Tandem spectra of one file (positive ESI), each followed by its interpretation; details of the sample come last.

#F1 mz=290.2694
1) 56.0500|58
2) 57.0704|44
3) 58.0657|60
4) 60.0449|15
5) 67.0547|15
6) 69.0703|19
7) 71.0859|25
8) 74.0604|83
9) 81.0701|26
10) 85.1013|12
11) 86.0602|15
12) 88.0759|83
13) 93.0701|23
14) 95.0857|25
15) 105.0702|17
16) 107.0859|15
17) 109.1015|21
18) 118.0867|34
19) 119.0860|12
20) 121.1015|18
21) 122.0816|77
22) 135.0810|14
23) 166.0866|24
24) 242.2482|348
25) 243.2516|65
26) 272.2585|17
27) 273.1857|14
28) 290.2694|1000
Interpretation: The ion is C16H36NO3+. (p = 0.99). RT = 263 s.
Peaks: 56.0500: C3H6N+; 57.0704: C4H9+; 58.0657: C3H8N+; 60.0449: C2H6NO+; 67.0547: C5H7+; 69.0703: C5H9+; 71.0859: C5H11+; 74.0604: C3H8NO+; 81.0701: C6H9+; 86.0602: C4H8NO+; 88.0759: C4H10NO+; 93.0701: C7H9+; 95.0857: C7H11+; 105.0702: C8H9+; 107.0859: C8H11+; 109.1015: C8H13+; 118.0867: C5H12NO2+; 121.1015: C9H13+; 122.0816: C4H12NO3+; 242.2482: C15H32NO+ (CH4O2 lost); 272.2585: C16H34NO2+ (H2O lost); 290.2694: C16H36NO3+ (precursor)

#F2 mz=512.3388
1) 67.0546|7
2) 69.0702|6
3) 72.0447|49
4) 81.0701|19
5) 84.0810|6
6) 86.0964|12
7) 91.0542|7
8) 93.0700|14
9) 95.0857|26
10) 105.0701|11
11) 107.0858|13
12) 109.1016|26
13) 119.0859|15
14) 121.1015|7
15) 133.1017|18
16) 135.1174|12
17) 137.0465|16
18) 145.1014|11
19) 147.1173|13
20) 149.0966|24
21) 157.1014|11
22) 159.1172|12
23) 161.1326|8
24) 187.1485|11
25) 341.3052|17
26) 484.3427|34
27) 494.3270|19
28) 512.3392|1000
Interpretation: The ion is best explained as C31H46NO5+. RT = 267 s.
Peaks: 67.0546: C5H7+; 69.0702: C5H9+; 72.0447: C3H6NO+; 81.0701: C6H9+; 84.0810: C5H10N+; 86.0964: C5H12N+; 91.0542: C7H7+; 93.0700: C7H9+; 95.0857: C7H11+; 105.0701: C8H9+; 107.0858: C8H11+; 109.1016: C8H13+; 119.0859: C9H11+; 121.1015: C9H13+; 133.1017: C10H13+; 135.1174: C10H15+; 145.1014: C11H13+; 147.1173: C11H15+; 149.0966: C10H13O+; 157.1014: C12H13+; 159.1172: C12H15+; 161.1326: C12H17+; 187.1485: C14H19+; 341.3052: C21H41O3+; 484.3427: C30H46NO4+ (CO lost); 494.3270: C31H44NO4+ (H2O lost); 512.3392: C31H46NO5+ (precursor)

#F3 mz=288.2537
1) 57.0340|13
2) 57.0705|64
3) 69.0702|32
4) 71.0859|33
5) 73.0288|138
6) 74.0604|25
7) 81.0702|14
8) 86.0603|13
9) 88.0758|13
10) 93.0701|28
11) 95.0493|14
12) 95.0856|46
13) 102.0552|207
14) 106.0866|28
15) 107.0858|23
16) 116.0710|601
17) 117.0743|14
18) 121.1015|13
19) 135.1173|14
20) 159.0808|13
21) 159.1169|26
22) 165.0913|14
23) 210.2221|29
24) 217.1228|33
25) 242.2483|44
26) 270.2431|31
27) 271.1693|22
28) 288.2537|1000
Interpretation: C16H34NO3+; most likely C16H33NO3 as [M+H]+. No structure assigned. (p = 0.78). RT = 269 s.
Structure candidates for C16H33NO3 [M+H]+, most likely first: 2-(dodecylamino)-3-hydroxybutanoic acid, CCCCCCCCCCCCNC(C(=O)O)C(C)O 0.27; CCCCCCCCCCCCCNC(CO)C(=O)O 0.04; none of these 0.69
Peaks: 57.0705: C4H9+; 69.0702: C5H9+; 71.0859: C5H11+; 73.0288: C3H5O2+; 74.0604: C3H8NO+; 93.0701: C7H9+; 95.0856: C7H11+; 102.0552: C4H8NO2+; 106.0866: C4H12NO2+; 116.0710: C5H10NO2+; 210.2221: C14H28N+ (C2H6O3 lost); 242.2483: C15H32NO+ (CH2O2 lost); 270.2431: C16H32NO2+ (H2O lost); 288.2537: C16H34NO3+ (precursor)

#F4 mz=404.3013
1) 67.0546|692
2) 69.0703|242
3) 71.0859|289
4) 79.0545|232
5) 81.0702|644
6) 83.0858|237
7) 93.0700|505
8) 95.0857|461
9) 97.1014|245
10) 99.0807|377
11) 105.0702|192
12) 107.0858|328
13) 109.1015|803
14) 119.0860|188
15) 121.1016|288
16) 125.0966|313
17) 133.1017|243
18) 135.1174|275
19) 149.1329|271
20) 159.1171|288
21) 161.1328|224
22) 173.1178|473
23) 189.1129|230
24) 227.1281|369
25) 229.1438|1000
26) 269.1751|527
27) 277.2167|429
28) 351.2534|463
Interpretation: C21H42NO6+; most likely C21H38O6 as [M+NH4]+. No structure assigned. (p = 0.97). RT = 272 s.
Peaks: 67.0546: C5H7+; 69.0703: C5H9+; 71.0859: C5H11+; 79.0545: C6H7+; 81.0702: C6H9+; 83.0858: C6H11+; 93.0700: C7H9+; 95.0857: C7H11+; 97.1014: C7H13+; 99.0807: C6H11O+; 105.0702: C8H9+; 107.0858: C8H11+; 109.1015: C8H13+; 119.0860: C9H11+; 121.1016: C9H13+; 125.0966: C8H13O+; 133.1017: C10H13+; 135.1174: C10H15+; 149.1329: C11H17+; 159.1171: C12H15+; 161.1328: C12H17+; 173.1178: C9H17O3+; 189.1129: C9H17O4+; 229.1438: C12H21O4+; 277.2167: C18H29O2+; 351.2534: C21H35O4+ (2 H2O + NH3 lost)

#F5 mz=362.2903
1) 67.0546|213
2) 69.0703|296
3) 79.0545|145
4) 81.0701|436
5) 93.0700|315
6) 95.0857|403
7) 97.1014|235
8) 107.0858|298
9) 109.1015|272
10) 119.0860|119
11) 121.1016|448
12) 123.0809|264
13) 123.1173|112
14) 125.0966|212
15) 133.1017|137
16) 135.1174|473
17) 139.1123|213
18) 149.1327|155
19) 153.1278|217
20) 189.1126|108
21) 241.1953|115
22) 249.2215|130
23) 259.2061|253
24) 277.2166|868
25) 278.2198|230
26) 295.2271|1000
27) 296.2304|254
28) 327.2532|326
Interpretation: C19H40NO5+; most likely C19H36O5 as [M+NH4]+. No structure assigned. (p = 0.99). RT = 279 s.
Peaks: 67.0546: C5H7+; 69.0703: C5H9+; 79.0545: C6H7+; 81.0701: C6H9+; 93.0700: C7H9+; 95.0857: C7H11+; 97.1014: C7H13+; 107.0858: C8H11+; 109.1015: C8H13+; 119.0860: C9H11+; 121.1016: C9H13+; 123.0809: C8H11O+; 123.1173: C9H15+; 125.0966: C8H13O+; 133.1017: C10H13+; 135.1174: C10H15+; 139.1123: C9H15O+; 149.1327: C11H17+; 153.1278: C10H17O+; 189.1126: C9H17O4+; 249.2215: C17H29O+; 259.2061: C18H27O+; 277.2166: C18H29O2+ (CH11NO3 lost); 295.2271: C18H31O3+ (CH9NO2 lost); 327.2532: C19H35O4+ (H2O + NH3 lost)

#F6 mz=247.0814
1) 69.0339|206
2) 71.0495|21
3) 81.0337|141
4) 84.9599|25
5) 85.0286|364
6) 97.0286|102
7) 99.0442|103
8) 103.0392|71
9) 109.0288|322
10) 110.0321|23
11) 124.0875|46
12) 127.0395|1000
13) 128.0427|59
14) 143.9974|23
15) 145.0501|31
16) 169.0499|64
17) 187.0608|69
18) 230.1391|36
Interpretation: The ion is C10H15O7+. (p = 1.00). RT = 281 s.
Peaks: 69.0339: C4H5O+; 81.0337: C5H5O+; 85.0286: C4H5O2+; 97.0286: C5H5O2+; 99.0442: C5H7O2+; 103.0392: C4H7O3+; 109.0288: C6H5O2+; 127.0395: C6H7O3+; 169.0499: C8H9O4+ (C2H6O3 lost); 187.0608: C8H11O5+ (C2H4O2 lost)

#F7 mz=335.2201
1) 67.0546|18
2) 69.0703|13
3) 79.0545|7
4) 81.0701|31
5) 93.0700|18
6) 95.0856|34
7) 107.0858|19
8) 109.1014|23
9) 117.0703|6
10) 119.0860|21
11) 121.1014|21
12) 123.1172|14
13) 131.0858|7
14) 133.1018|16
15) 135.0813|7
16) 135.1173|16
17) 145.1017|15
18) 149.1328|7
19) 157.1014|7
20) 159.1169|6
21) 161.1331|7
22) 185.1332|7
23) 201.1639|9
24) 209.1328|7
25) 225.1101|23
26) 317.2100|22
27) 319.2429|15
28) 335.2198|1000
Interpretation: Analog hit: FA 18:3 | [M+Na]+ | delta +34.0055 | +H2O2. 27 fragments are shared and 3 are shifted. So [M+Na]+ of C18H32O4. The scaffold is a hypothesis. RT = 283 s.
Peaks: 67.0546: C5H7+; 69.0703: C5H9+; 79.0545: C6H7+; 81.0701: C6H9+; 93.0700: C7H9+; 95.0856: C7H11+; 107.0858: C8H11+; 109.1014: C8H13+; 117.0703: C9H9+; 119.0860: C9H11+; 121.1014: C9H13+; 123.1172: C9H15+; 131.0858: C10H11+; 133.1018: C10H13+; 145.1017: C11H13+; 157.1014: C12H13+; 159.1169: C12H15+; 161.1331: C12H17+; 201.1639: C15H21+; 225.1101: C10H18NaO4+; 317.2100: C18H30NaO3+ (H2O lost); 335.2198: C18H32NaO4+ (precursor)

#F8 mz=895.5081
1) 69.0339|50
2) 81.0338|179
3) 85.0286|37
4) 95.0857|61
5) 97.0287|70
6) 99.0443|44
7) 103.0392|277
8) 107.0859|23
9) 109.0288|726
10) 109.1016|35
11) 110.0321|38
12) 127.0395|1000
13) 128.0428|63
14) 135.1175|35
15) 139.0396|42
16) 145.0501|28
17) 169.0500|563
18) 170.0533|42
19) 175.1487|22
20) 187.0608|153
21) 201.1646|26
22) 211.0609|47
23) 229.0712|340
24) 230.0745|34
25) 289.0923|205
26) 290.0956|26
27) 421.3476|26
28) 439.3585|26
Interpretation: The ion is C47H75O16+. (p = 0.96). RT = 299 s.
Peaks: 69.0339: C4H5O+; 81.0338: C5H5O+; 95.0857: C7H11+; 97.0287: C5H5O2+; 99.0443: C5H7O2+; 103.0392: C4H7O3+; 109.0288: C6H5O2+; 127.0395: C6H7O3+; 139.0396: C7H7O3+; 169.0500: C8H9O4+; 187.0608: C8H11O5+; 211.0609: C10H11O5+; 229.0712: C10H13O6+; 289.0923: C12H17O8+

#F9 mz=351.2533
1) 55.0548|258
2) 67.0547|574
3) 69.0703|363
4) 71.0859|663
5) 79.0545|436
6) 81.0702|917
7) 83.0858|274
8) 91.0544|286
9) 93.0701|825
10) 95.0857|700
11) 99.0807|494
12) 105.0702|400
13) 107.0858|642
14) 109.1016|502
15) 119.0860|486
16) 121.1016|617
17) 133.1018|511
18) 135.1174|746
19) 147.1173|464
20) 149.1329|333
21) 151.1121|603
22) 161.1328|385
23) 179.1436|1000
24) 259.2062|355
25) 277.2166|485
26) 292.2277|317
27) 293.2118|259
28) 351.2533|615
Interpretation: The ion is C21H35O4+. (p = 1.00). RT = 304 s.
Peaks: 55.0548: C4H7+; 67.0547: C5H7+; 69.0703: C5H9+; 71.0859: C5H11+; 79.0545: C6H7+; 81.0702: C6H9+; 83.0858: C6H11+; 91.0544: C7H7+; 93.0701: C7H9+; 95.0857: C7H11+; 99.0807: C6H11O+; 105.0702: C8H9+; 107.0858: C8H11+; 109.1016: C8H13+; 119.0860: C9H11+; 121.1016: C9H13+; 133.1018: C10H13+; 135.1174: C10H15+; 147.1173: C11H15+; 149.1329: C11H17+; 151.1121: C10H15O+; 161.1328: C12H17+; 179.1436: C12H19O+; 259.2062: C18H27O+ (C3H8O3 lost); 277.2166: C18H29O2+ (C3H6O2 lost); 293.2118: C18H29O3+ (C3H6O lost); 351.2533: C21H35O4+ (precursor)

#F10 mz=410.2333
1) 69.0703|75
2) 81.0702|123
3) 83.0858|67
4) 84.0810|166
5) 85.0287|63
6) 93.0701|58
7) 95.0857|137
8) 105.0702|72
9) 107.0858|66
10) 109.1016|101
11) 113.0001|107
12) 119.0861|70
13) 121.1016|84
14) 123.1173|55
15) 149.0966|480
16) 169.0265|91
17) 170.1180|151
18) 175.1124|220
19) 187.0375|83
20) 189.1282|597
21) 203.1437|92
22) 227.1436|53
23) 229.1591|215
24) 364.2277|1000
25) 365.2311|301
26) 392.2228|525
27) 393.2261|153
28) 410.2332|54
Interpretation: C25H32NO4+; most likely C25H31NO4 as [M+H]+. No structure assigned. (p = 0.72). RT = 307 s.
Peaks: 69.0703: C5H9+; 81.0702: C6H9+; 83.0858: C6H11+; 84.0810: C5H10N+; 85.0287: C4H5O2+; 93.0701: C7H9+; 95.0857: C7H11+; 105.0702: C8H9+; 107.0858: C8H11+; 109.1016: C8H13+; 119.0861: C9H11+; 121.1016: C9H13+; 123.1173: C9H15+; 149.0966: C10H13O+; 170.1180: C9H16NO2+; 175.1124: C12H15O+; 189.1282: C13H17O+; 203.1437: C14H19O+; 227.1436: C16H19O+; 229.1591: C16H21O+; 364.2277: C24H30NO2+ (CH2O2 lost); 392.2228: C25H30NO3+ (H2O lost); 410.2332: C25H32NO4+ (precursor)

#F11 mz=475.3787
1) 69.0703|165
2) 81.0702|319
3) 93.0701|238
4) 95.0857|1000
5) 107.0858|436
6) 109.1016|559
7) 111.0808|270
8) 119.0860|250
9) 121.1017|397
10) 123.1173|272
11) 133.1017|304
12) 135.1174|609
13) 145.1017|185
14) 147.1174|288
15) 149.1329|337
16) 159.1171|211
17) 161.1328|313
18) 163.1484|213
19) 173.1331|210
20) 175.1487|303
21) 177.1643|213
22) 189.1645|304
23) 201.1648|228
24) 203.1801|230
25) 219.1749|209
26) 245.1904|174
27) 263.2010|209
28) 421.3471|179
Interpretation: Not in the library, but it fragments like 22-Hydoxy-2-hopen-1-one (CC(C)(O)C1CCC2(C)C1CCC1(C)C2CCC2C3(C)C(=O)C=CC(C)(C)C3CCC21C) offset by +34.0055 = +H2O2. 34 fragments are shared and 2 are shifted. So [M+H]+ of C30H50O4. Suggests two hydroxyls across a double bond. The formula is firmer than the structure. RT = 308 s.
Peaks: 69.0703: C5H9+; 81.0702: C6H9+; 93.0701: C7H9+; 95.0857: C7H11+; 107.0858: C8H11+; 109.1016: C8H13+; 119.0860: C9H11+; 121.1017: C9H13+; 123.1173: C9H15+; 133.1017: C10H13+; 135.1174: C10H15+; 145.1017: C11H13+; 147.1174: C11H15+; 149.1329: C11H17+; 159.1171: C12H15+; 161.1328: C12H17+; 163.1484: C12H19+; 173.1331: C13H17+; 175.1487: C13H19+; 177.1643: C13H21+; 189.1645: C14H21+; 201.1648: C15H21+; 203.1801: C15H23+; 219.1749: C15H23O+

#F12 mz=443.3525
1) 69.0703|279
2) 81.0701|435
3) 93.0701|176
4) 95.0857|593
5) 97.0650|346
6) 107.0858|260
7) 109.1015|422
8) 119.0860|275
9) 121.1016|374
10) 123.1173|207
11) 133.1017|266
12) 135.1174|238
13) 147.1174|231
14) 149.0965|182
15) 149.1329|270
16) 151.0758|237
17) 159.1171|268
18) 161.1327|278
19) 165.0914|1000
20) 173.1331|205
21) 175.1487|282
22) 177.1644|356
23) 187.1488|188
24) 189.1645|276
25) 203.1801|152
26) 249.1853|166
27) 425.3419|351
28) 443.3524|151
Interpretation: Level 3: related to the [M+H-H2O]+ ion of 24(S)-hydroxycholesterol, CC(C)C(O)CCC(C)C1CCC2C3CC=C4CC(O)CCC4(C)C3CCC12C, with +C2H2O2 (+58.0055 Da). (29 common, 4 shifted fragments) Ion formula C29H47O3+. The scaffold is a hypothesis. RT = 313 s.
Peaks: 69.0703: C5H9+; 81.0701: C6H9+; 93.0701: C7H9+; 95.0857: C7H11+; 107.0858: C8H11+; 109.1015: C8H13+; 119.0860: C9H11+; 121.1016: C9H13+; 123.1173: C9H15+; 133.1017: C10H13+; 135.1174: C10H15+; 147.1174: C11H15+; 149.1329: C11H17+; 151.0758: C9H11O2+; 159.1171: C12H15+; 161.1327: C12H17+; 165.0914: C10H13O2+; 173.1331: C13H17+; 175.1487: C13H19+; 177.1644: C13H21+; 187.1488: C14H19+; 189.1645: C14H21+; 203.1801: C15H23+; 249.1853: C16H25O2+; 425.3419: C29H45O2+ (H2O lost); 443.3524: C29H47O3+ (precursor)

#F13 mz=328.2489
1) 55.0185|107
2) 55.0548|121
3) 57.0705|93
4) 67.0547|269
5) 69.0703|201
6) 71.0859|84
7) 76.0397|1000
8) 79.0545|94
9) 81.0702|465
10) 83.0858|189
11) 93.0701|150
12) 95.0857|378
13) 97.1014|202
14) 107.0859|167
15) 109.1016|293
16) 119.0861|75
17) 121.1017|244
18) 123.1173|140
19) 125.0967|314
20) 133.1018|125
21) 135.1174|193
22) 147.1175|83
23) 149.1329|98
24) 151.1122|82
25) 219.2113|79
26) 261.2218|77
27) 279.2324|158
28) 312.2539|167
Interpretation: The ion is C18H34NO4+. (p = 1.00). RT = 314 s.
Peaks: 55.0185: C3H3O+; 55.0548: C4H7+; 57.0705: C4H9+; 67.0547: C5H7+; 69.0703: C5H9+; 71.0859: C5H11+; 76.0397: C2H6NO2+; 79.0545: C6H7+; 81.0702: C6H9+; 83.0858: C6H11+; 93.0701: C7H9+; 95.0857: C7H11+; 97.1014: C7H13+; 107.0859: C8H11+; 109.1016: C8H13+; 119.0861: C9H11+; 121.1017: C9H13+; 123.1173: C9H15+; 125.0967: C8H13O+; 133.1018: C10H13+; 135.1174: C10H15+; 147.1175: C11H15+; 149.1329: C11H17+; 151.1122: C10H15O+; 219.2113: C16H27+

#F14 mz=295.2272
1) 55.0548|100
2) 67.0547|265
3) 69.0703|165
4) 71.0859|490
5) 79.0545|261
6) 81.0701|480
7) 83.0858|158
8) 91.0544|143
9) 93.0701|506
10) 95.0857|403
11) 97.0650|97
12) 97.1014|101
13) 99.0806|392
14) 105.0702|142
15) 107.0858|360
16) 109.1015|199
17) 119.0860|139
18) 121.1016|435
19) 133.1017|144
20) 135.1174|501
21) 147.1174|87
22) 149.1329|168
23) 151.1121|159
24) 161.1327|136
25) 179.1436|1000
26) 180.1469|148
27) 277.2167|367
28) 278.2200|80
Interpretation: FA 18:3;O, C18H30O3, [M+H]+ (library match). The places of the oxygens and of any double bond are not determined. RT = 314 s.
Peaks: 55.0548: C4H7+; 67.0547: C5H7+; 69.0703: C5H9+; 71.0859: C5H11+; 79.0545: C6H7+; 81.0701: C6H9+; 83.0858: C6H11+; 91.0544: C7H7+; 93.0701: C7H9+; 95.0857: C7H11+; 97.0650: C6H9O+; 97.1014: C7H13+; 99.0806: C6H11O+; 105.0702: C8H9+; 107.0858: C8H11+; 109.1015: C8H13+; 119.0860: C9H11+; 121.1016: C9H13+; 133.1017: C10H13+; 135.1174: C10H15+; 147.1174: C11H15+; 149.1329: C11H17+; 151.1121: C10H15O+; 161.1327: C12H17+; 179.1436: C12H19O+; 277.2167: C18H29O2+ (H2O lost)

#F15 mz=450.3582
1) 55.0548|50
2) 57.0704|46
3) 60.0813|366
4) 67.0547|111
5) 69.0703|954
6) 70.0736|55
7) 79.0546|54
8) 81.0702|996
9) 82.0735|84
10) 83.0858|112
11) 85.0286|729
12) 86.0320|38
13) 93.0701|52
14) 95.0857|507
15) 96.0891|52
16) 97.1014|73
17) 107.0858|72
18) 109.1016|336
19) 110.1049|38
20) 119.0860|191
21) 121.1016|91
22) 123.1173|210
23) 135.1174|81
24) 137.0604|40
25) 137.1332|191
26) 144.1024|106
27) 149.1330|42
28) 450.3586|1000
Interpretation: The ion is C27H48NO4+. (p = 0.99). RT = 315 s.
Peaks: 55.0548: C4H7+; 57.0704: C4H9+; 60.0813: C3H10N+; 67.0547: C5H7+; 69.0703: C5H9+; 79.0546: C6H7+; 81.0702: C6H9+; 83.0858: C6H11+; 85.0286: C4H5O2+; 93.0701: C7H9+; 95.0857: C7H11+; 97.1014: C7H13+; 107.0858: C8H11+; 109.1016: C8H13+; 119.0860: C9H11+; 121.1016: C9H13+; 123.1173: C9H15+; 135.1174: C10H15+; 137.0604: C8H9O2+; 137.1332: C10H17+; 144.1024: C7H14NO2+; 149.1330: C11H17+; 450.3586: C27H48NO4+ (precursor)

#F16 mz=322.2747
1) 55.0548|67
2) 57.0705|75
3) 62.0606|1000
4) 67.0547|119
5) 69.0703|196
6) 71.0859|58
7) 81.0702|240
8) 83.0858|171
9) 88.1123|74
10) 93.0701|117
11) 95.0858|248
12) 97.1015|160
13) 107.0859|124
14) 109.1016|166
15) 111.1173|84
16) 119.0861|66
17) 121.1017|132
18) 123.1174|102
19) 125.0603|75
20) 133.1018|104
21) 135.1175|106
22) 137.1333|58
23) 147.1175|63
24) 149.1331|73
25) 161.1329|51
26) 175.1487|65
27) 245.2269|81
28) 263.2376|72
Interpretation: The ion is C20H36NO2+. (p = 0.97). RT = 317 s.
Peaks: 55.0548: C4H7+; 57.0705: C4H9+; 62.0606: C2H8NO+; 67.0547: C5H7+; 69.0703: C5H9+; 71.0859: C5H11+; 81.0702: C6H9+; 83.0858: C6H11+; 88.1123: C5H14N+; 93.0701: C7H9+; 95.0858: C7H11+; 97.1015: C7H13+; 107.0859: C8H11+; 109.1016: C8H13+; 111.1173: C8H15+; 119.0861: C9H11+; 121.1017: C9H13+; 123.1174: C9H15+; 125.0603: C7H9O2+; 133.1018: C10H13+; 135.1175: C10H15+; 137.1333: C10H17+; 147.1175: C11H15+; 149.1331: C11H17+; 161.1329: C12H17+; 175.1487: C13H19+; 245.2269: C18H29+ (C2H7NO2 lost); 263.2376: C18H31O+ (C2H5NO lost)

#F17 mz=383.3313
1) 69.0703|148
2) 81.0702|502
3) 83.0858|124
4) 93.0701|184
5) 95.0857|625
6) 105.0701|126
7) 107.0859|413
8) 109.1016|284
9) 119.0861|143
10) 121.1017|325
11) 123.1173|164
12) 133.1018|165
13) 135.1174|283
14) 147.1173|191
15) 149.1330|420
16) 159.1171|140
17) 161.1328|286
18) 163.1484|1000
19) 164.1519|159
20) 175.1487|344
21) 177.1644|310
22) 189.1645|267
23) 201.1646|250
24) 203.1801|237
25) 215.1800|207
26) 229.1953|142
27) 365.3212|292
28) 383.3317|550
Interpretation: The ion is C27H43O+. (p = 1.00). RT = 330 s.
Peaks: 69.0703: C5H9+; 81.0702: C6H9+; 83.0858: C6H11+; 93.0701: C7H9+; 95.0857: C7H11+; 105.0701: C8H9+; 107.0859: C8H11+; 109.1016: C8H13+; 119.0861: C9H11+; 121.1017: C9H13+; 123.1173: C9H15+; 133.1018: C10H13+; 135.1174: C10H15+; 147.1173: C11H15+; 149.1330: C11H17+; 159.1171: C12H15+; 161.1328: C12H17+; 163.1484: C12H19+; 175.1487: C13H19+; 177.1644: C13H21+; 189.1645: C14H21+; 201.1646: C15H21+; 203.1801: C15H23+; 215.1800: C16H23+; 229.1953: C17H25+; 365.3212: C27H41+ (H2O lost); 383.3317: C27H43O+ (precursor)

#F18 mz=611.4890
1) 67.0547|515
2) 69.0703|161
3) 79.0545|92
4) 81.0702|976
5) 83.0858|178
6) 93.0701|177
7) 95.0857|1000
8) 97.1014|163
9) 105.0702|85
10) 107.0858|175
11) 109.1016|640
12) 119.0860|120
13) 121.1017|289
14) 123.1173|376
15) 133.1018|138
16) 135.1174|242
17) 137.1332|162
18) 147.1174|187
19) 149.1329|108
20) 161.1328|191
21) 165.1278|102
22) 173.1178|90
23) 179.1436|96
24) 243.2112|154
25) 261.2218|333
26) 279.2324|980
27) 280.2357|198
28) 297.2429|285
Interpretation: Ion formula probably C36H67O7+. (p = 0.77). RT = 332 s.
Structure candidates for C36H68O8 [M+H-H2O]+, most likely first: CCCCCC=CCC(O)C(O)CCCCCCCC(=O)OC(CCCCCCCC(=O)O)C(O)CCCCCCCCO (in silico) 0.07; CCCCCC=CCC(O)C(O)CCCCCCCC(=O)OC(CCCCCCCC(=O)O)C(O)CC(O)CCCCCC (in silico) 0.06; none of these 0.87
Peaks: 67.0547: C5H7+; 69.0703: C5H9+; 79.0545: C6H7+; 81.0702: C6H9+; 83.0858: C6H11+; 93.0701: C7H9+; 95.0857: C7H11+; 97.1014: C7H13+; 105.0702: C8H9+; 107.0858: C8H11+; 109.1016: C8H13+; 119.0860: C9H11+; 121.1017: C9H13+; 123.1173: C9H15+; 133.1018: C10H13+; 135.1174: C10H15+; 137.1332: C10H17+; 147.1174: C11H15+; 149.1329: C11H17+; 161.1328: C12H17+; 165.1278: C11H17O+; 173.1178: C9H17O3+; 179.1436: C12H19O+; 243.2112: C18H27+; 261.2218: C18H29O+; 279.2324: C18H31O2+; 297.2429: C18H33O3+

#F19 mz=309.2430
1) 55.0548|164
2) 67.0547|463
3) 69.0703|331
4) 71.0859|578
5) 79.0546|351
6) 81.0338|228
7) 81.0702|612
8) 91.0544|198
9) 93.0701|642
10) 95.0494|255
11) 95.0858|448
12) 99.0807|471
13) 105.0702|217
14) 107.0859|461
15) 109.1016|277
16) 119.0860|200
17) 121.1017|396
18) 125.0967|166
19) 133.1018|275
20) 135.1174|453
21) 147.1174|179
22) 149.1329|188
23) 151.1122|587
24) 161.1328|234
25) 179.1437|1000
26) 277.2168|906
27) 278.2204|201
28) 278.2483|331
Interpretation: The ion is C19H33O3+. (p = 1.00). RT = 332 s.
Peaks: 55.0548: C4H7+; 67.0547: C5H7+; 69.0703: C5H9+; 71.0859: C5H11+; 79.0546: C6H7+; 81.0338: C5H5O+; 81.0702: C6H9+; 91.0544: C7H7+; 93.0701: C7H9+; 95.0494: C6H7O+; 95.0858: C7H11+; 99.0807: C6H11O+; 105.0702: C8H9+; 107.0859: C8H11+; 109.1016: C8H13+; 119.0860: C9H11+; 121.1017: C9H13+; 125.0967: C8H13O+; 133.1018: C10H13+; 135.1174: C10H15+; 147.1174: C11H15+; 149.1329: C11H17+; 151.1122: C10H15O+; 161.1328: C12H17+; 179.1437: C12H19O+; 277.2168: C18H29O2+ (CH4O lost)

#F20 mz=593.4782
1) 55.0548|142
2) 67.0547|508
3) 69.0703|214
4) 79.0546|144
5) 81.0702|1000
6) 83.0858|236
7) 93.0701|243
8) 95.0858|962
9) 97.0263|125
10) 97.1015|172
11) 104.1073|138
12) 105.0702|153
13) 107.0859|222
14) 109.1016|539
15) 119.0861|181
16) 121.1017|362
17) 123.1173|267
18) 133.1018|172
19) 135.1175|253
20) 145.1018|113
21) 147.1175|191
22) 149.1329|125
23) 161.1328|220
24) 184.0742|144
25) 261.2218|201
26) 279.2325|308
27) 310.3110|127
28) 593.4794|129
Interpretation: The ion is C36H65O6+. (p = 0.99). RT = 334 s.
Peaks: 55.0548: C4H7+; 67.0547: C5H7+; 69.0703: C5H9+; 79.0546: C6H7+; 81.0702: C6H9+; 83.0858: C6H11+; 93.0701: C7H9+; 95.0858: C7H11+; 97.1015: C7H13+; 105.0702: C8H9+; 107.0859: C8H11+; 109.1016: C8H13+; 119.0861: C9H11+; 121.1017: C9H13+; 123.1173: C9H15+; 133.1018: C10H13+; 135.1175: C10H15+; 145.1018: C11H13+; 147.1175: C11H15+; 149.1329: C11H17+; 161.1328: C12H17+; 184.0742: C9H12O4+•; 261.2218: C18H29O+; 279.2325: C18H31O2+; 593.4794: C36H65O6+ (precursor)

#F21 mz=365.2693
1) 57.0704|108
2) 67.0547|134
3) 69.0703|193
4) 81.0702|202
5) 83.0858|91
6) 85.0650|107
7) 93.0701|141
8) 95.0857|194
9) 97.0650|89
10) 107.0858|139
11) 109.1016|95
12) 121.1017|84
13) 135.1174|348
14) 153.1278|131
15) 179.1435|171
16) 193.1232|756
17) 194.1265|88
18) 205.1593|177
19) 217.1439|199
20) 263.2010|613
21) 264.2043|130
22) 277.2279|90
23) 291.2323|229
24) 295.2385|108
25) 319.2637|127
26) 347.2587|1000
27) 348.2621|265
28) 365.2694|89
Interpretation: The ion is C22H37O4+. (p = 0.97). RT = 336 s.
Peaks: 57.0704: C4H9+; 67.0547: C5H7+; 69.0703: C5H9+; 81.0702: C6H9+; 83.0858: C6H11+; 85.0650: C5H9O+; 93.0701: C7H9+; 95.0857: C7H11+; 97.0650: C6H9O+; 107.0858: C8H11+; 109.1016: C8H13+; 121.1017: C9H13+; 135.1174: C10H15+; 153.1278: C10H17O+; 179.1435: C12H19O+; 193.1232: C12H17O2+; 205.1593: C14H21O+; 217.1439: C11H21O4+; 263.2010: C17H27O2+; 291.2323: C19H31O2+ (C3H6O2 lost); 319.2637: C21H35O2+ (CH2O2 lost); 347.2587: C22H35O3+ (H2O lost); 365.2694: C22H37O4+ (precursor)

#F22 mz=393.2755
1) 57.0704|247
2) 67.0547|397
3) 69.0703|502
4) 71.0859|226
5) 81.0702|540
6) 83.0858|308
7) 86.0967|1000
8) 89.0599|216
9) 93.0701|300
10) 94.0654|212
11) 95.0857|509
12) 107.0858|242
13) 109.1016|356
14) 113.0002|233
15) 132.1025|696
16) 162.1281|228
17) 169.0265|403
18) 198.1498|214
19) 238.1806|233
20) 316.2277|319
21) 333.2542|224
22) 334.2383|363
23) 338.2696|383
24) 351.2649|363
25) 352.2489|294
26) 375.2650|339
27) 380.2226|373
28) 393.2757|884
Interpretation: The ion is C22H37N2O4+. Another ion of the same compound would help confirm this. (p = 0.92). RT = 340 s.
Peaks: 57.0704: C4H9+; 67.0547: C5H7+; 69.0703: C5H9+; 71.0859: C5H11+; 81.0702: C6H9+; 83.0858: C6H11+; 86.0967: C5H12N+; 93.0701: C7H9+; 94.0654: C6H8N+; 95.0857: C7H11+; 107.0858: C8H11+; 109.1016: C8H13+; 132.1025: C6H14NO2+; 162.1281: C11H16N+; 198.1498: C11H20NO2+; 238.1806: C14H24NO2+; 316.2277: C20H30NO2+ (C2H7NO2 lost); 333.2542: C20H33N2O2+ (C2H4O2 lost); 334.2383: C20H32NO3+ (C2H5NO lost); 338.2696: C20H36NO3+ (C2HNO lost); 351.2649: C20H35N2O3+ (C2H2O lost); 352.2489: C20H34NO4+ (C2H3N lost); 375.2650: C22H35N2O3+ (H2O lost); 393.2757: C22H37N2O4+ (precursor)

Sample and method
Species: Mus musculus
Mass spectrometer: Q-Exactive
Preparation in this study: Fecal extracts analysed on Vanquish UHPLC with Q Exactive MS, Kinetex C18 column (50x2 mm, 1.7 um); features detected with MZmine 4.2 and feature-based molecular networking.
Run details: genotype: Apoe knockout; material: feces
Data set: ApoEKO IHC mousegut
Repository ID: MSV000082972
